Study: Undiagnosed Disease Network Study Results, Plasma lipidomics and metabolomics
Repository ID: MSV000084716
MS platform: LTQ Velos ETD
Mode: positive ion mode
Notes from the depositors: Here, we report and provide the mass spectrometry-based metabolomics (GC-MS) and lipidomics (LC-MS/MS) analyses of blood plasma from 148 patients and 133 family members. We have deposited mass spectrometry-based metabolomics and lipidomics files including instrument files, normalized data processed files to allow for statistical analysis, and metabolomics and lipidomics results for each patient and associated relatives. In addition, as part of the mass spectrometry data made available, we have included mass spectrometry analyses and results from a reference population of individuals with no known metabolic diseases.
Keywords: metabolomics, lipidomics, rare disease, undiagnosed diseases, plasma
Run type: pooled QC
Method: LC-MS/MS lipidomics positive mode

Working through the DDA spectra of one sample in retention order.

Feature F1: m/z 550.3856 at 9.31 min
104.1068:47[C5H14NO+] 184.0732:100[C5H15NO4P+] 258.1099:3 367.3205:3 532.3757:12[C28H55NO6P+ loss of H2O] 550.3867:26[C28H57NO7P+ (precursor)]
Annotation: Lipid: LPC 20:1 (C28H56NO7P, [M+H]+). The chain is known only by its carbons and double bonds.

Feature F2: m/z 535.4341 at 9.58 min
111.0439:20[C6H7O2+] 115.0752:7[C6H11O2+] 143.0704:17[C7H11O3+] 205.1587:3[C14H21O+] 237.1849:5[C15H25O2+] 263.2370:5[C18H31O+] 359.2940:4[C24H39O2+ loss of C9H20O3] 375.3605:3[C26H47O+ loss of C7H12O4] 391.3223:7 439.3933:4[C31H51O+ loss of C2H8O4] 457.4039:19[C31H53O2+ loss of C2H6O3] 467.3885:18[C32H51O2+ loss of CH8O3] 471.4198:3[C32H55O2+ loss of CH2O2 + H2O] 485.3987:22[C32H53O3+ loss of CH6O2] 499.4145:9[C33H55O3+ loss of 2 H2O] 503.4094:7[C32H55O4+ loss of CH4O] 517.4253:33[C33H57O4+ loss of H2O] 535.4356:100[C33H59O5+ (precursor)]
Annotation: Tentative composition C33H59O5+.

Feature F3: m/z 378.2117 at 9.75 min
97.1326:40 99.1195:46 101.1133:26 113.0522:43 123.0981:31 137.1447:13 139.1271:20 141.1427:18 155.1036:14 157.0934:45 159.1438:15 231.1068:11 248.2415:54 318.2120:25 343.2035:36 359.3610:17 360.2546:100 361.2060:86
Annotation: Not annotated.

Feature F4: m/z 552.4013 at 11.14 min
104.1068:45[C5H14NO+] 184.0733:100[C5H15NO4P+] 258.1101:3 369.3365:3 534.3920:12[C28H57NO6P+ loss of H2O] 552.4026:26[C28H59NO7P+ (precursor)]
Annotation: LPC 20:0, C28H58NO7P, [M+H]+; lysophosphatidylcholine by its class-specific fragments.

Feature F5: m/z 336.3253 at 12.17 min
95.0852:7[C7H11+] 97.1008:5[C7H13+] 109.1010:8[C8H13+] 114.0912:4[C6H12NO+] 123.1167:6[C9H15+] 128.1069:4[C7H14NO+] 135.1168:4[C10H15+] 137.1323:4[C10H17+ loss of C12H25NO] 142.1226:4[C8H16NO+ loss of C14H26] 149.1323:4[C11H17+ loss of C11H25NO] 156.1383:5[C9H18NO+ loss of C13H24] 184.1693:4[C11H22NO+ loss of C11H20] 212.2003:4[C13H26NO+ loss of C9H16] 226.2165:4[C14H28NO+ loss of C8H14] 254.2478:4[C16H32NO+ loss of C6H10] 301.2886:33[C22H37+ loss of H2O + NH3] 319.2993:75[C22H39O+ loss of NH3] 336.3258:100[C22H42NO+ (precursor)]
Annotation: Ion formula C22H42NO+; adduct and structure open.

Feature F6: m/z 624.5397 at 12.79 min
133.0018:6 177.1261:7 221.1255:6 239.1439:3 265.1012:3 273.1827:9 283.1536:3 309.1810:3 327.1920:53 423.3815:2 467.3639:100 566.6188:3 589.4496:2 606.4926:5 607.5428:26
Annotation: Unknown.

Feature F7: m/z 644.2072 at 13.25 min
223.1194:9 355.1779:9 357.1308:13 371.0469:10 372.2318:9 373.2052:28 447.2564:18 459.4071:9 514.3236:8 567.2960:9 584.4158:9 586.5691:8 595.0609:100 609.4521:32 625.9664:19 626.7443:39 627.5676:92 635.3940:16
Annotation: Unassigned.

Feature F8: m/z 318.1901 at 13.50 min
95.0851:7[C7H11+] 97.0644:43[C6H9O+] 99.0437:100[C5H7O2+] 101.0594:15[C5H9O2+] 109.0648:5[C7H9O+] 111.0440:6[C6H7O2+] 111.0804:4[C7H11O+] 113.0593:12[C6H9O2+] 115.0751:36[C6H11O2+] 123.0802:8[C8H11O+ loss of C7H17NO5] 125.0596:5[C7H9O2+ loss of C8H19NO4] 127.0747:5[C7H11O2+ loss of C8H17NO4] 137.0961:6[C9H13O+ loss of C6H15NO5] 141.0908:6[C8H13O2+ loss of C7H15NO4] 157.0857:60[C8H13O3+ loss of C7H15NO3] 169.0856:7[C9H13O3+ loss of C6H15NO3] 203.0913:5[C9H15O5+ loss of C6H13NO] 318.1898:28[C15H28NO6+ (precursor)]
Annotation: Ion formula C15H28NO6+; adduct and structure open.

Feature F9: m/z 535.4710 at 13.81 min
93.0695:1[C7H9+] 95.0852:10[C7H11+] 97.1008:5[C7H13+] 107.0852:2[C8H11+] 109.1009:11[C8H13+] 111.0804:1[C7H11O+] 111.1166:4[C8H15+] 121.1010:7[C9H13+] 123.1166:5[C9H15+] 135.1167:7[C10H15+] 137.1322:2[C10H17+] 149.1325:2[C11H17+] 151.1476:1[C11H19+] 191.1793:5[C14H23+] 209.1897:12[C14H25O+] 235.2415:1[C17H31+] 253.2523:7[C17H33O+] 535.4712:100[C34H63O4+ (precursor)]
Annotation: Ion formula C34H63O4+; adduct and structure open. Class: Glycerolipids.

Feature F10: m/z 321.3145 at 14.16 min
95.0852:9[C7H11+] 97.0644:2[C6H9O+] 97.1009:11[C7H13+] 109.1009:9[C8H13+] 111.0803:2[C7H11O+] 111.1166:7[C8H15+] 121.1011:5[C9H13+] 123.1167:6[C9H15+ loss of C13H26O] 125.1324:3[C9H17+ loss of C13H24O] 135.1167:6[C10H15+ loss of C12H26O] 137.1325:3[C10H17+ loss of C12H24O] 149.1325:4[C11H17+ loss of C11H24O] 151.1481:2[C11H19+ loss of C11H22O] 163.1483:3[C12H19+ loss of C10H22O] 177.1632:2[C13H21+ loss of C9H20O] 233.1513:2 303.3042:20[C22H39+ loss of H2O] 321.3145:100[C22H41O+ (precursor)]
Annotation: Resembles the [M+H-H2O]+ spectrum of Lactobacillic acid (CCCCCCC1CC1CCCCCCCCCC(=O)O, m/z 279.2682); the precursor differs by +C3H6. Ion formula C22H41O+. The scaffold is a hypothesis.

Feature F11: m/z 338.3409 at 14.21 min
95.0852:9 97.1008:15[C7H13+] 100.0754:6 109.1009:8[C8H13+] 111.1166:12[C8H15+] 114.0912:11[C6H12NO+] 121.1010:8[C9H13+] 123.1167:6[C9H15+] 128.1068:10[C7H14NO+] 135.1167:11[C10H15+] 139.1117:5[C9H15O+ loss of C13H29N] 142.1224:7[C8H16NO+ loss of C14H28] 149.1324:11[C11H17+ loss of C11H27NO] 156.1382:6[C9H18NO+ loss of C13H26] 163.1480:7[C12H19+ loss of C10H25NO] 303.3043:35[C22H39+ loss of H2O + NH3] 321.3146:34[C22H41O+ loss of NH3] 338.3414:100[C22H44NO+ (precursor)]
Annotation: [M+H]+ of FA 22:1 amide, C22H43NO; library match, given at the level the spectrum supports.

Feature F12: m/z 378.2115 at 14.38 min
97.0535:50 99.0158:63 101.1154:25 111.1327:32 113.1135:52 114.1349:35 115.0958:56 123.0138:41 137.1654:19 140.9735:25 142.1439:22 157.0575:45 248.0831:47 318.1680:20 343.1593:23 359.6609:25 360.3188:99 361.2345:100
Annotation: No annotation.

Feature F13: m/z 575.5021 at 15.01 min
93.0696:7[C7H9+] 95.0853:44[C7H11+] 97.1009:10[C7H13+] 107.0853:6[C8H11+] 109.1010:28[C8H13+] 121.1011:10[C9H13+] 123.1167:19[C9H15+] 133.1012:7[C10H13+] 135.1168:7[C10H15+] 137.1325:11[C10H17+] 147.1169:6[C11H15+] 151.1481:5[C11H19+] 161.1325:6[C12H17+] 175.1482:6[C13H19+] 239.2370:12[C16H31O+] 245.2265:5[C18H29+] 263.2368:15[C18H31O+] 575.5029:100[C37H67O4+ (precursor)]
Annotation: Ion formula C37H67O4+; adduct and structure open.

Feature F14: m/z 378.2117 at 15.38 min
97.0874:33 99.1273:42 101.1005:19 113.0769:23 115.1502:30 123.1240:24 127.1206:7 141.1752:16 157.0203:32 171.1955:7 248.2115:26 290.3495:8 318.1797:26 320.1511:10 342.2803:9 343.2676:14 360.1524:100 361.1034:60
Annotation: No confident match or formula.

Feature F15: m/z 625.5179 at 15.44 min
91.0539:18[C7H7+] 93.0696:15[C7H9+] 95.0853:38[C7H11+] 97.1010:15[C7H13+] 105.0697:17[C8H9+] 107.0853:12[C8H11+] 109.1010:22[C8H13+] 119.0854:23[C9H11+] 121.1012:20[C9H13+] 123.1168:10[C9H15+] 131.0856:10[C10H11+] 133.1012:19[C10H13+] 135.1168:16[C10H15+] 203.1795:21[C15H23+] 265.2525:14[C18H33O+] 339.2891:100[C21H39O3+] 393.2995:10[C24H41O4+] 625.5184:38[C41H69O4+ (precursor)]
Annotation: Ion C41H69O4+, likely [M+H-H2O]+ of C41H70O5; structure open.

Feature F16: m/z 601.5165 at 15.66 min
91.0539:6[C7H7+] 93.0696:16[C7H9+] 95.0853:40[C7H11+] 97.1009:11[C7H13+] 107.0854:12[C8H11+] 109.1010:27[C8H13+] 121.1012:18[C9H13+] 123.1168:16[C9H15+] 133.1012:7[C10H13+] 135.1168:15[C10H15+] 137.1325:7[C10H17+] 149.1325:9[C11H17+] 161.1326:6[C12H17+] 163.1482:13[C12H19+] 239.2371:6[C16H31O+] 263.2368:10[C18H31O+] 265.2526:10[C18H33O+] 601.5187:100[C39H69O4+ (precursor)]
Annotation: Ion C39H69O4+, likely [M+H-H2O]+ of C39H70O5; structure open.

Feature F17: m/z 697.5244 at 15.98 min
146.9818:16[C2H5NaO4P+] 474.4663:3 492.4773:3 514.4586:100[C32H61NNaO2+ loss of C5H14NO4P] 515.4619:5 638.4515:36[C34H66NNaO6P+ loss of C3H9N] 697.5256:2[C37H75N2NaO6P+ (precursor)]
Annotation: Lipid SM 32:1;O2 (C37H75N2O6P, [M+Na]+); chains and positions are not fixed.

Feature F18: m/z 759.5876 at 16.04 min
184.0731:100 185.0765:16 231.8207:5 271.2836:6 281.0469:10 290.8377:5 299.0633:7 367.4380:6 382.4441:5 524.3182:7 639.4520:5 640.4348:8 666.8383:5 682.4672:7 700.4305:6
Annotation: Unknown.

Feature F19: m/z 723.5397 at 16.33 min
146.9820:15[C2H5NaO4P+] 500.4827:3 518.4940:3 540.4756:100 541.4784:24 664.4685:39[C36H68NNaO6P+ loss of C3H9N] 665.4713:11 723.5428:4[C39H77N2NaO6P+ (precursor)]
Annotation: Lipid SM 34:2;O2 (C39H77N2O6P, [M+Na]+); chains and positions are not fixed.

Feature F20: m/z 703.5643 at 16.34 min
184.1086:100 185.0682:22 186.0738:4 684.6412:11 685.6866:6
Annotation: No confident match or formula.

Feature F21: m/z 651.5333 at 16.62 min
91.0539:40[C7H7+] 93.0695:29[C7H9+] 95.0852:51[C7H11+] 97.1009:18[C7H13+] 105.0697:29[C8H9+] 107.0853:16[C8H11+] 109.1010:31[C8H13+] 117.0698:27[C9H9+] 119.0853:31[C9H11+] 123.1167:15[C9H15+] 129.0699:13[C10H9+] 131.0855:39[C10H11+] 133.1011:20[C10H13+] 143.0855:14[C11H11+] 145.1012:27[C11H13+] 159.1167:18[C12H15+] 341.3050:19[C21H41O3+] 651.5344:100[C43H71O4+ (precursor)]
Annotation: Ion C43H71O4+, likely [M+H-H2O]+ of C43H72O5; structure open.

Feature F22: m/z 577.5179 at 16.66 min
93.0695:4[C7H9+] 95.0852:34[C7H11+] 97.1009:15[C7H13+] 107.0853:4[C8H11+] 109.1009:24[C8H13+] 111.1166:8[C8H15+] 121.1010:14[C9H13+] 123.1167:12[C9H15+] 135.1167:15[C10H15+] 137.1324:6[C10H17+] 149.1324:7[C11H17+] 151.1480:4[C11H19+] 163.1478:3[C12H19+] 165.1638:4[C12H21+] 239.2368:11[C16H31O+] 247.2417:7[C18H31+] 265.2523:17[C18H33O+] 577.5185:100[C37H69O4+ (precursor)]
Annotation: Ion formula C37H69O4+; adduct and structure open.

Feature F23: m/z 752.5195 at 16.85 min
146.9818:100[C2H5NaO4P+] 184.0732:3 211.2057:2 413.2060:2 465.2375:6[C23H39NaO6P+] 547.4722:50[C35H63O4+] 548.4750:7 569.4536:100 570.4568:12 693.4464:29[C37H67NaO8P+ loss of C3H9N] 694.4509:4 752.5193:10[C40H76NNaO8P+ (precursor)]
Annotation: Ion C40H76NNaO8P+, likely [M+Na]+ of C40H76NO8P; structure open.

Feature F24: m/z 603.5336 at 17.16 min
93.0696:13[C7H9+] 95.0852:73[C7H11+] 97.1009:21[C7H13+] 107.0853:12[C8H11+] 109.1010:49[C8H13+] 111.1166:12[C8H15+] 121.1011:17[C9H13+] 123.1167:34[C9H15+] 133.1011:12[C10H13+] 135.1167:14[C10H15+] 137.1324:17[C10H17+] 147.1168:9[C11H15+] 149.1325:9[C11H17+] 161.1324:10[C12H17+] 175.1480:9[C13H19+] 263.2368:20[C18H31O+] 267.2681:8[C18H35O+] 603.5339:100[C39H71O4+ (precursor)]
Annotation: Ion C39H71O4+, likely [M+H-H2O]+ of C39H72O5; structure open.

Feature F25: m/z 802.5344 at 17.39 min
146.9818:47[C2H5NaO4P+] 313.2739:8[C19H37O3+] 441.2376:2 487.2224:5[C25H37NaO6P+] 597.4882:15[C39H65O4+] 598.4918:3 619.4700:100 620.4733:22 743.4620:15[C41H69NaO8P+ loss of C3H9N] 744.4665:4 802.5367:4[C44H78NNaO8P+ (precursor)]
Annotation: Ion C44H78NNaO8P+, likely [M+Na]+ of C44H78NO8P; structure open. Class: Glycerophospholipids.

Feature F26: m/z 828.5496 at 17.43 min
146.9818:40[C2H5NaO4P+] 184.0732:2 337.2736:6[C21H37O3+] 489.2371:4[C25H39NaO6P+] 623.5031:13[C41H67O4+] 645.4845:100 769.4778:13[C43H71NaO8P+ loss of C3H9N] 828.5514:3[C46H80NNaO8P+ (precursor)]
Annotation: Ion C46H80NNaO8P+, likely [M+Na]+ of C46H80NO8P; structure open. Class: Glycerophospholipids.

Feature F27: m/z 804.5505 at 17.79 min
95.0852:2 146.9817:91[C2H5NaO4P+] 184.0732:8 263.2367:3 465.2375:7[C23H39NaO6P+] 502.3288:2 599.5032:43[C39H67O4+] 621.4847:100 745.4775:16[C41H71NaO8P+ loss of C3H9N] 804.5505:5[C44H80NNaO8P+ (precursor)]
Annotation: Ion C44H80NNaO8P+, likely [M+Na]+ of C44H80NO8P; structure open.

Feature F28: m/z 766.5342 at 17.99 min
146.9818:92[C2H5NaO4P+] 184.0732:9 225.2212:2 465.2376:7[C23H39NaO6P+] 561.4875:49[C36H65O4+] 583.4693:100 707.4622:30[C38H69NaO8P+ loss of C3H9N] 766.5346:10[C41H78NNaO8P+ (precursor)]
Annotation: Ion C41H78NNaO8P+, likely [M+Na]+ of C41H78NO8P; structure open. Class: Glycerophospholipids.

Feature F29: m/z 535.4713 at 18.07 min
93.0695:6[C7H9+] 95.0852:31[C7H11+] 97.1008:17[C7H13+] 107.0853:5[C8H11+] 109.1009:36[C8H13+] 111.0801:2[C7H11O+] 111.1165:9[C8H15+] 121.1010:25[C9H13+] 123.1166:15[C9H15+] 135.1167:20[C10H15+] 137.1323:4[C10H17+] 139.1116:2[C9H15O+] 149.1323:7[C11H17+] 191.1793:12[C14H23+] 209.1898:24[C14H25O+] 235.2422:2[C17H31+] 253.2523:11[C17H33O+] 535.4713:100[C34H63O4+ (precursor)]
Annotation: Ion formula C34H63O4+; adduct and structure open.
